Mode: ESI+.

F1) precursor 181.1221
56.9653 1 / 57.0704 1 C4H9+ / 59.0496 1 C3H7O+
69.0701 1 C5H9+ / 79.0543 1 C6H7+ / 81.0701 2 C6H9+
93.0698 3 C7H9+ (C4H8O2 lost) / 95.0855 6 C7H11+ (C4H6O2 lost) / 97.0648 1 C6H9O+ (C5H8O lost)
97.9914 1 / 107.0855 10 C8H11+ (C3H6O2 lost) / 109.1009 1 C8H13+ (C3H4O2 lost)
111.9683 1 / 116.9718 1 / 119.0854 1 C9H11+ (C2H6O2 lost)
121.0653 1 C8H9O+ (C3H8O lost) / 121.1011 6 C9H13+ (C2H4O2 lost) / 123.0803 2 C8H11O+ (C3H6O lost)
125.0597 2 C7H9O2+ (C4H8 lost) / 135.1168 22 C10H15+ (CH2O2 lost) / 136.1200 1
137.1323 1 C10H17+ (CO2 lost) / 139.0754 4 C8H11O2+ (C3H6 lost) / 145.1011 5 C11H13+ (2 H2O lost)
153.1275 1 C10H17O+ (CO lost) / 163.1117 17 C11H15O+ (H2O lost) / 164.1153 1
181.1223 100 precursor
Annotation?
[M+H]+ of Dihydroactinidiolide (C11H16O2); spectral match. CC1(C)CCCC2(C)OC(=O)C=C12. Retention 190 s.

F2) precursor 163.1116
56.9651 4 / 69.0337 2 / 80.9450 3
95.0491 2 / 99.0438 2 / 100.0240 3
105.0333 3 / 105.0699 3 / 107.0491 100 C7H7O+ (C4H8 lost)
108.0523 3 / 116.9663 7 / 117.0545 3
121.0650 2 / 134.0809 3 / 135.0803 51 C9H11O+ (C2H4 lost)
136.0840 4 / 139.9821 16 / 140.0297 3
146.0809 3 / 163.1114 33 precursor
Which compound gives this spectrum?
The ion is C11H15O+. Retention 188 s.

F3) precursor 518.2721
249.1095 14 C12H18NaO4+ / 250.1129 1 / 274.1408 1
292.1513 36 C14H23NNaO4+ / 293.1548 3 / 304.1512 3 C15H23NNaO4+
322.1621 21 C15H25NNaO5+ / 323.1646 2 / 500.2617 3 C26H39NNaO7+ (H2O lost)
518.2723 100 precursor
What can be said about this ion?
Likely formula C26H41NO8 ([M+Na]+, ion C26H41NNaO8+). Retention 187 s.

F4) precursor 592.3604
60.0811 3 C3H10N+ / 86.0963 16 C5H12N+ / 89.0599 3 C4H9O2+
104.1070 92 C5H14NO+ / 105.1103 3 / 124.9997 3 C2H6O4P+
151.1120 6 C10H15O+ / 184.0733 100 C5H15NO4P+ / 275.2003 11
367.2476 17 / 574.3493 7 C29H53NO8P+ (H2O lost) / 592.3599 11 precursor
Annotation?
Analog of LPC 20:3; mass difference +46.0055, +CH2O2. So [M+H]+ of C29H54NO9P. The link is tentative. Retention 188 s.

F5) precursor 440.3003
81.0336 7 C5H5O+ / 81.0698 4 / 86.0600 3
93.0699 4 C7H9+ / 94.0651 3 / 95.0490 3
95.0856 4 C7H11+ / 104.0705 8 C4H10NO2+ / 105.0698 3
107.0492 6 C7H7O+ / 107.0855 3 / 109.1012 3
121.0645 3 / 121.1012 3 / 132.0656 8 C5H10NO3+
133.1012 4 C10H13+ / 134.0810 3 / 135.0804 16 C9H11O+
149.0962 3 / 158.0813 16 C7H12NO3+ / 254.1756 6 C14H24NO3+
272.1851 16 C14H26NO4+ / 386.2701 4 / 404.2796 100 C24H38NO4+ (2 H2O lost)
405.2827 15 / 422.2903 47 C24H40NO5+ (H2O lost) / 423.2928 6
440.3002 10 precursor
Which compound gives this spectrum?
Likely formula C24H41NO6 ([M+H]+, ion C24H42NO6+). Retention 189 s.

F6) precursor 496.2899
81.0700 6 C6H9+ / 93.0698 7 C7H9+ / 95.0854 10 C7H11+
105.0698 4 C8H9+ / 107.0854 6 C8H11+ / 121.1011 7 C9H13+
131.0854 5 C10H11+ / 133.1010 5 C10H13+ / 149.0960 4 C10H13O+
164.0704 4 C9H10NO2+ / 182.0811 41 C9H12NO3+ / 184.0967 6 C9H14NO3+
196.0965 4 C10H14NO3+ / 237.1357 11 C13H19NO3+• / 252.1590 39 C14H22NO3+
264.1587 6 C15H22NO3+ / 270.1694 32 C14H24NO4+ / 282.1693 39 C15H24NO4+
300.1797 24 C15H26NO5+ / 400.2483 5 C24H34NO4+ (C2H8O4 lost) / 410.2330 4
428.2430 25 C25H34NO5+ (CH8O3 lost) / 446.2535 30 C25H36NO6+ (CH6O2 lost) / 447.2571 4
460.2690 100 C26H38NO6+ (2 H2O lost) / 461.2722 13 / 478.2796 30 C26H40NO7+ (H2O lost)
479.2833 4
Which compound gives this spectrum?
The ion is C26H42NO8+. Retention 186 s.

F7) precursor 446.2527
182.0810 11 C9H12NO3+ / 410.2338 4 C25H32NO4+ (2 H2O lost) / 428.2430 100 C25H34NO5+ (H2O lost)
429.2472 14 / 446.2529 32 precursor
What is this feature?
Tentative composition C25H36NO6+. May be an in-source fragment of F6. Retention 186 s.

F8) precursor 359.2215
69.0702 21 C5H9+ / 79.0544 30 C6H7+ / 81.0336 81 C5H5O+
81.0701 46 C6H9+ / 91.0543 16 C7H7+ / 93.0699 51 C7H9+
95.0128 16 C5H3O2+ / 95.0490 43 C6H7O+ / 95.0854 30 C7H11+
105.0700 35 C8H9+ / 107.0489 30 C7H7O+ / 107.0852 32 C8H11+
111.0439 100 C6H7O2+ / 119.0854 41 C9H11+ / 121.1012 16 C9H13+
131.0856 20 C10H11+ / 133.1012 27 C10H13+ / 135.0803 49 C9H11O+
145.1012 18 C11H13+ / 147.0806 17 C10H11O+ / 149.0959 29 C10H13O+
161.0598 32 C10H9O2+ / 161.0963 28 C11H13O+ / 179.1062 22 C11H15O2+
231.1381 18 C15H19O2+ / 291.1581 33 C17H23O4+ (C5H8 lost) / 327.1961 19 C21H27O3+ (CH4O lost)
359.2215 56 precursor
Identity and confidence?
The ion is C22H31O4+. Retention 191 s.

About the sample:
Source given for the study: environmental samples
MS platform: Q Exactive
Preparation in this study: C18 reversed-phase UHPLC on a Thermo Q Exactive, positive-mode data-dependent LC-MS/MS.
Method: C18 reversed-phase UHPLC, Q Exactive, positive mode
Title: EMP 500 Metabolomics
Accession: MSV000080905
